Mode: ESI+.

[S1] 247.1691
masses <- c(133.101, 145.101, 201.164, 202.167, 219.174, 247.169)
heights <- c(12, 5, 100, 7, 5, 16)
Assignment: The ion is C16H23O2+. Elutes at 6.2 min.
Peaks: 133.101 C10H13+ | 145.101 C11H13+ | 201.164 C15H21+ loss of CH2O2 | 219.174 C15H23O+ loss of CO | 247.169 precursor

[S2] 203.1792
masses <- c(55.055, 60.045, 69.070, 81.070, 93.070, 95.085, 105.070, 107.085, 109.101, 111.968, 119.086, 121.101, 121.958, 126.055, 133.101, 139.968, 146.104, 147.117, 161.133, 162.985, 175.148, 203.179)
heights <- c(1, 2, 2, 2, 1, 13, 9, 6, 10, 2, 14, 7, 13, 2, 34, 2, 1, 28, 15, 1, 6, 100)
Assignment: The ion is C15H23+. Elutes at 6.2 min.
Peaks: 55.055 C4H7+ | 69.070 C5H9+ | 81.070 C6H9+ | 93.070 C7H9+ | 95.085 C7H11+ | 105.070 C8H9+ loss of C7H14 | 107.085 C8H11+ loss of C7H12 | 109.101 C8H13+ loss of C7H10 | 119.086 C9H11+ loss of C6H12 | 121.101 C9H13+ loss of C6H10 | 133.101 C10H13+ loss of C5H10 | 147.117 C11H15+ loss of C4H8 | 161.133 C12H17+ loss of C3H6 | 175.148 C13H19+ loss of C2H4 | 203.179 precursor

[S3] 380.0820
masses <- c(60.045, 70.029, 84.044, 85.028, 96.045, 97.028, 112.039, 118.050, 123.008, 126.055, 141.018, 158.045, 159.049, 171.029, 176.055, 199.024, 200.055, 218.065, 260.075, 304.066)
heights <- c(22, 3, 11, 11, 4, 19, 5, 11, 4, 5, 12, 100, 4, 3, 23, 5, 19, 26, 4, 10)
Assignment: Precursor ion composition C13H18NO12+; no structure assigned. Elutes at 6.2 min.
Peaks: 60.045 C2H6NO+ | 84.044 C4H6NO+ | 85.028 C4H5O2+ | 97.028 C5H5O2+ | 112.039 C5H6NO2+ | 118.050 C4H8NO3+ | 126.055 C6H8NO2+ | 141.018 C6H5O4+ | 158.045 C6H8NO4+ | 176.055 C6H10NO5+ | 199.024 C8H7O6+ | 200.055 C8H10NO5+ | 218.065 C8H12NO6+ | 304.066 C11H14NO9+ loss of C2H4O3

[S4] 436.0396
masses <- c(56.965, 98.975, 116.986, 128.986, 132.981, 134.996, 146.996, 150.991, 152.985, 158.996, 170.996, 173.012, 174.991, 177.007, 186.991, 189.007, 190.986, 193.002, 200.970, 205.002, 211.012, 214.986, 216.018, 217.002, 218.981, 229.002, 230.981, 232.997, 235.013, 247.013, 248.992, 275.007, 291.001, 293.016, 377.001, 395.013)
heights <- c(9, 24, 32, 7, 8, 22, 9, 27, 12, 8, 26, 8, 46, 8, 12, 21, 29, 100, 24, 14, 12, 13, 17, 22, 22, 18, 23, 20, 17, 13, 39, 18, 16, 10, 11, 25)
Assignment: Unknown. Elutes at 6.2 min.

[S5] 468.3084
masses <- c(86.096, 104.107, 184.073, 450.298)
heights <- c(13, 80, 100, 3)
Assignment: Lipid: LPC 14:0 (C22H46NO7P, [M+H]+). Elutes at 6.2 min.
Peaks: 86.096 C5H12N+ | 104.107 C5H14NO+ | 184.073 C5H15NO4P+

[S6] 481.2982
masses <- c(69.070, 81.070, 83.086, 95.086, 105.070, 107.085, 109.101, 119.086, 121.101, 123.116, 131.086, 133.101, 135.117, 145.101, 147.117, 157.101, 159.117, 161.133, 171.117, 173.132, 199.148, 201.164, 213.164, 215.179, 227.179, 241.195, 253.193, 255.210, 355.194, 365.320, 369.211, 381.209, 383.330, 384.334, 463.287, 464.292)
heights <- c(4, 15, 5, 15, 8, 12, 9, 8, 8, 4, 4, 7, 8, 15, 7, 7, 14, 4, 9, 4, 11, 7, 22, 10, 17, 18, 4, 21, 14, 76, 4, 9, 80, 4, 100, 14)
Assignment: Level 3: related to the [M+H-2H2O]+ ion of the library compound, CC(CCCC(C)(O)COS(=O)(=O)O)C1CCC2C3C(O)CC4CC(O)CCC4(C)C3CC(O)C12C, with -O (-15.9949 Da). That gives C27H45O5S+. The scaffold is a hypothesis. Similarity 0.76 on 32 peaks. Elutes at 6.3 min.
Peaks: 105.070 C8H9+ | 107.085 C8H11+ | 109.101 C8H13+ | 119.086 C9H11+ | 121.101 C9H13+ | 131.086 C10H11+ | 133.101 C10H13+ | 135.117 C10H15+ | 145.101 C11H13+ | 147.117 C11H15+ | 157.101 C12H13+ | 159.117 C12H15+ | 161.133 C12H17+ | 171.117 C13H15+ | 173.132 C13H17+ | 199.148 C15H19+ | 201.164 C15H21+ | 213.164 C16H21+ | 215.179 C16H23+ | 227.179 C17H23+ | 241.195 C18H25+ | 255.210 C19H27+ | 383.330 C27H43O+ loss of H2O4S | 463.287 C27H43O4S+ loss of H2O

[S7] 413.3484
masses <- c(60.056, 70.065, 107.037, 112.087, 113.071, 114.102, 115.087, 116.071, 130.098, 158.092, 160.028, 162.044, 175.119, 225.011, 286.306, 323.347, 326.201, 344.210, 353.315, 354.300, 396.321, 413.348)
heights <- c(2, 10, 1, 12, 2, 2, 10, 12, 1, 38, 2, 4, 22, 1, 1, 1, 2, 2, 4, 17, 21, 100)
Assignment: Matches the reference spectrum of C16:0 N-Acyl Arginine. Formula C22H44N4O3, ion [M+H]+, structure C(CCCCCCCCCCCCCC)C(=O)NC(CCCN=C(N)N)C(=O)O. The spectrum does not place double bonds or branches. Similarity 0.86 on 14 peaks. Elutes at 6.3 min.
Peaks: 70.065 C4H8N+ | 112.087 C5H10N3+ | 113.071 C5H9N2O+ | 114.102 C5H12N3+ | 115.087 C5H11N2O+ | 116.071 C5H10NO2+ | 130.098 C5H12N3O+ | 158.092 C6H12N3O2+ | 175.119 C6H15N4O2+ | 354.300 C21H40NO3+ loss of CH5N3 | 396.321 C22H42N3O3+ loss of NH3 | 413.348 precursor

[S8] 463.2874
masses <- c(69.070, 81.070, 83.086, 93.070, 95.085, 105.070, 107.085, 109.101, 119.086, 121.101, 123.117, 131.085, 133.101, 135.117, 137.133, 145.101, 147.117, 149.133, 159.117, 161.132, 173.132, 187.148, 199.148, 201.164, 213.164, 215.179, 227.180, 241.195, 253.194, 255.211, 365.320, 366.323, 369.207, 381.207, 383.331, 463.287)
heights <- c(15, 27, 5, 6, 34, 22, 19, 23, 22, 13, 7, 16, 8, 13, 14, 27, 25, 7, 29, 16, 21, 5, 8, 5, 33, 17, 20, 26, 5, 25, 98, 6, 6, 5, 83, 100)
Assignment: The ion is C27H43O4S+. Elutes at 6.3 min.
Peaks: 69.070 C5H9+ | 81.070 C6H9+ | 83.086 C6H11+ | 93.070 C7H9+ | 95.085 C7H11+ | 105.070 C8H9+ | 107.085 C8H11+ | 109.101 C8H13+ | 119.086 C9H11+ | 121.101 C9H13+ | 123.117 C9H15+ | 131.085 C10H11+ | 133.101 C10H13+ | 135.117 C10H15+ | 137.133 C10H17+ | 145.101 C11H13+ | 147.117 C11H15+ | 149.133 C11H17+ | 159.117 C12H15+ | 161.132 C12H17+ | 173.132 C13H17+ | 187.148 C14H19+ | 199.148 C15H19+ | 201.164 C15H21+ | 213.164 C16H21+ | 215.179 C16H23+ | 227.180 C17H23+ | 241.195 C18H25+ | 253.194 C19H25+ | 255.211 C19H27+ | 365.320 C27H41+ loss of H2O4S | 383.331 C27H43O+ loss of SO3 | 463.287 precursor

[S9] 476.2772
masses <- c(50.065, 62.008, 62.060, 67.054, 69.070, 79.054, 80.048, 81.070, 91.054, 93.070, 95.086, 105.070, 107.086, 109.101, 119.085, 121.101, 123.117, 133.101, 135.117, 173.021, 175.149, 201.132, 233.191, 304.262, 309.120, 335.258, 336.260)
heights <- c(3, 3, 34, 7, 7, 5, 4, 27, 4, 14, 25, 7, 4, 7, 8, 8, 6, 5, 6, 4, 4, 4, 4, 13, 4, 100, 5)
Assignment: Fragments are those of a lysophosphatidylethanolamine. Mass fits LPE 18:3, C23H42NO7P, as [M+H]+. Elutes at 6.3 min.
Peaks: 62.060 C2H8NO+ | 67.054 C5H7+ | 69.070 C5H9+ | 79.054 C6H7+ | 81.070 C6H9+ | 91.054 C7H7+ | 93.070 C7H9+ | 95.086 C7H11+ | 105.070 C8H9+ | 107.086 C8H11+ | 109.101 C8H13+ | 119.085 C9H11+ | 121.101 C9H13+ | 123.117 C9H15+ | 133.101 C10H13+ | 135.117 C10H15+ | 173.021 C3H10O6P+ | 335.258 C21H35O3+

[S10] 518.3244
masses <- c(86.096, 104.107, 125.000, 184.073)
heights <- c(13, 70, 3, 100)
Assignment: LPC 18:3, C26H48NO7P, [M+H]+; lysophosphatidylcholine by its class-specific fragments. Elutes at 6.3 min.
Peaks: 86.096 C5H12N+ | 104.107 C5H14NO+ | 184.073 C5H15NO4P+

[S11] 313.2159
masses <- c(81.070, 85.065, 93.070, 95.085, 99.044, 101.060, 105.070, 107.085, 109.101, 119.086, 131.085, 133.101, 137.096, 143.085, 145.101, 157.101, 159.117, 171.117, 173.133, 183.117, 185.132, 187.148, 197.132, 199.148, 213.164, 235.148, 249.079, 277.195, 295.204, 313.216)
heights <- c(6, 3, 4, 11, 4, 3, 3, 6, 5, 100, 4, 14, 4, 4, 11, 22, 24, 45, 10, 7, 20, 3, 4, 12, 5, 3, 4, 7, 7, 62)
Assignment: Tentative composition C21H29O2+. Elutes at 6.4 min.
Peaks: 81.070 C6H9+ | 95.085 C7H11+ | 99.044 C5H7O2+ | 107.085 C8H11+ | 109.101 C8H13+ | 119.086 C9H11+ | 133.101 C10H13+ | 143.085 C11H11+ | 145.101 C11H13+ | 157.101 C12H13+ | 159.117 C12H15+ | 171.117 C13H15+ | 173.133 C13H17+ | 183.117 C14H15+ | 185.132 C14H17+ | 197.132 C15H17+ | 199.148 C15H19+ | 213.164 C16H21+ | 277.195 C21H25+ loss of 2 H2O | 313.216 precursor

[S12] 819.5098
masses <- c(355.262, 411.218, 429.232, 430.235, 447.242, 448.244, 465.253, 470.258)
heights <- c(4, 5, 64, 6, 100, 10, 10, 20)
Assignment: Unknown. Elutes at 6.4 min.

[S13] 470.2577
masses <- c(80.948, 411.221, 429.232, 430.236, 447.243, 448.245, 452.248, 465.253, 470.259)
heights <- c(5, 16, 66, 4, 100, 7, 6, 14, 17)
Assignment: No confident match or formula. Elutes at 6.4 min.

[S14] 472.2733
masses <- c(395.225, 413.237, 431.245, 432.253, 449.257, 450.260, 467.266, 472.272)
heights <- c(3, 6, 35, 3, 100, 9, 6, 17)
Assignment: Unassigned. Elutes at 6.5 min.

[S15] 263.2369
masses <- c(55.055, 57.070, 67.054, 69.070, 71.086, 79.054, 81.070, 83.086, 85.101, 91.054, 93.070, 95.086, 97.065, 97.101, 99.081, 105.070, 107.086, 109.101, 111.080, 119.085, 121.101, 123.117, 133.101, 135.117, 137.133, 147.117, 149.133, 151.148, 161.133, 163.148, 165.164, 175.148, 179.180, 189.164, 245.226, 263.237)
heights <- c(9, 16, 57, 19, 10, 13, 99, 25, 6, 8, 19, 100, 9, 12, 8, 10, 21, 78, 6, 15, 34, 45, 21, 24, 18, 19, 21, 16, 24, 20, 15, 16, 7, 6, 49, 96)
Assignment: The ion is C18H31O+. Elutes at 6.6 min.
Peaks: 55.055 C4H7+ | 57.070 C4H9+ | 67.054 C5H7+ | 69.070 C5H9+ | 71.086 C5H11+ | 79.054 C6H7+ | 81.070 C6H9+ | 83.086 C6H11+ | 85.101 C6H13+ | 91.054 C7H7+ | 93.070 C7H9+ | 95.086 C7H11+ | 97.065 C6H9O+ | 97.101 C7H13+ | 99.081 C6H11O+ | 105.070 C8H9+ | 107.086 C8H11+ | 109.101 C8H13+ | 111.080 C7H11O+ | 119.085 C9H11+ | 121.101 C9H13+ | 123.117 C9H15+ | 133.101 C10H13+ | 135.117 C10H15+ | 137.133 C10H17+ | 147.117 C11H15+ | 149.133 C11H17+ | 151.148 C11H19+ | 161.133 C12H17+ | 163.148 C12H19+ | 165.164 C12H21+ loss of C6H10O | 175.148 C13H19+ loss of C5H12O | 179.180 C13H23+ loss of C5H8O | 189.164 C14H21+ loss of C4H10O | 245.226 C18H29+ loss of H2O | 263.237 precursor

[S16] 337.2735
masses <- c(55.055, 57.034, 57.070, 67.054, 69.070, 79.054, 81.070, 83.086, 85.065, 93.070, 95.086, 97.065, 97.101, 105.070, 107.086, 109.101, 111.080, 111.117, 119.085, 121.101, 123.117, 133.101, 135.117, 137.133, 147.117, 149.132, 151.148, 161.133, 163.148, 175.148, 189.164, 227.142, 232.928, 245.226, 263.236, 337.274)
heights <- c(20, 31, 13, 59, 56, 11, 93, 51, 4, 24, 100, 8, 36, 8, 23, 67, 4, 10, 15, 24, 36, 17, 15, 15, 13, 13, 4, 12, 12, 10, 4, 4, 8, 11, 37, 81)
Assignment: The ion is C21H37O3+. Elutes at 6.6 min.
Peaks: 55.055 C4H7+ | 57.034 C3H5O+ | 57.070 C4H9+ | 67.054 C5H7+ | 69.070 C5H9+ | 79.054 C6H7+ | 81.070 C6H9+ | 83.086 C6H11+ | 93.070 C7H9+ | 95.086 C7H11+ | 97.065 C6H9O+ | 97.101 C7H13+ | 105.070 C8H9+ | 107.086 C8H11+ | 109.101 C8H13+ | 111.117 C8H15+ | 119.085 C9H11+ | 121.101 C9H13+ | 123.117 C9H15+ | 133.101 C10H13+ | 135.117 C10H15+ | 137.133 C10H17+ | 147.117 C11H15+ | 149.132 C11H17+ | 161.133 C12H17+ | 163.148 C12H19+ | 175.148 C13H19+ | 189.164 C14H21+ | 245.226 C18H29+ loss of C3H8O3 | 263.236 C18H31O+ loss of C3H6O2 | 337.274 precursor

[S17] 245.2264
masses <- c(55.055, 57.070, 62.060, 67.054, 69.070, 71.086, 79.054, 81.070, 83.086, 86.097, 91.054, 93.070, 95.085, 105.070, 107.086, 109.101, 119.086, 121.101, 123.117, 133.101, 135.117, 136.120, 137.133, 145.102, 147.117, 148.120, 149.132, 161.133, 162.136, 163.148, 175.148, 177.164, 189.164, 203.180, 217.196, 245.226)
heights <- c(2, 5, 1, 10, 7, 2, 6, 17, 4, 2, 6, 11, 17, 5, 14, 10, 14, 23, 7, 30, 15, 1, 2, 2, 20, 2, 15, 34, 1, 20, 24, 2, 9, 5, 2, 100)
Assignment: The ion is C18H29+. Possibly an in-source product of S15. Elutes at 6.6 min.
Peaks: 55.055 C4H7+ | 57.070 C4H9+ | 67.054 C5H7+ | 69.070 C5H9+ | 71.086 C5H11+ | 79.054 C6H7+ | 81.070 C6H9+ | 83.086 C6H11+ | 91.054 C7H7+ | 93.070 C7H9+ | 95.085 C7H11+ | 105.070 C8H9+ | 107.086 C8H11+ | 109.101 C8H13+ | 119.086 C9H11+ | 121.101 C9H13+ | 123.117 C9H15+ | 133.101 C10H13+ | 135.117 C10H15+ | 137.133 C10H17+ | 145.102 C11H13+ | 147.117 C11H15+ loss of C7H14 | 149.132 C11H17+ loss of C7H12 | 161.133 C12H17+ loss of C6H12 | 163.148 C12H19+ loss of C6H10 | 175.148 C13H19+ loss of C5H10 | 177.164 C13H21+ loss of C5H8 | 189.164 C14H21+ loss of C4H8 | 203.180 C15H23+ loss of C3H6 | 217.196 C16H25+ loss of C2H4 | 245.226 precursor

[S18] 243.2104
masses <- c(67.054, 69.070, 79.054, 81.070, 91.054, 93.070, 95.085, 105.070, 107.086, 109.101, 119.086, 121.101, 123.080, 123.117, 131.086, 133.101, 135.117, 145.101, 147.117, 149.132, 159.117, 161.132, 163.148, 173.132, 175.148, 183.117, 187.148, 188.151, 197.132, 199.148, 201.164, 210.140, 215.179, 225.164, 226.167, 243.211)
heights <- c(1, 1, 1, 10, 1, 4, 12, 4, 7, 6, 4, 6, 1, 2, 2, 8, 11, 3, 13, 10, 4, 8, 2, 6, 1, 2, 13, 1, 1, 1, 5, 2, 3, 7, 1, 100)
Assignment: The ion is C18H27+. Elutes at 6.6 min.
Peaks: 67.054 C5H7+ | 69.070 C5H9+ | 79.054 C6H7+ | 81.070 C6H9+ | 91.054 C7H7+ | 93.070 C7H9+ | 95.085 C7H11+ | 105.070 C8H9+ | 107.086 C8H11+ | 109.101 C8H13+ | 119.086 C9H11+ | 121.101 C9H13+ | 123.117 C9H15+ | 131.086 C10H11+ | 133.101 C10H13+ | 135.117 C10H15+ | 145.101 C11H13+ loss of C7H14 | 147.117 C11H15+ loss of C7H12 | 149.132 C11H17+ loss of C7H10 | 159.117 C12H15+ loss of C6H12 | 161.132 C12H17+ loss of C6H10 | 163.148 C12H19+ loss of C6H8 | 173.132 C13H17+ loss of C5H10 | 175.148 C13H19+ loss of C5H8 | 187.148 C14H19+ loss of C4H8 | 199.148 C15H19+ loss of C3H8 | 201.164 C15H21+ loss of C3H6 | 215.179 C16H23+ loss of C2H4 | 243.211 precursor

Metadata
Source given for the study: Mammalia
Acquired on: Q Exactive
Material: in vitro digested food
Extract: 50% methanol
Method: LC-MS/MS, Q Exactive, DDA
Study: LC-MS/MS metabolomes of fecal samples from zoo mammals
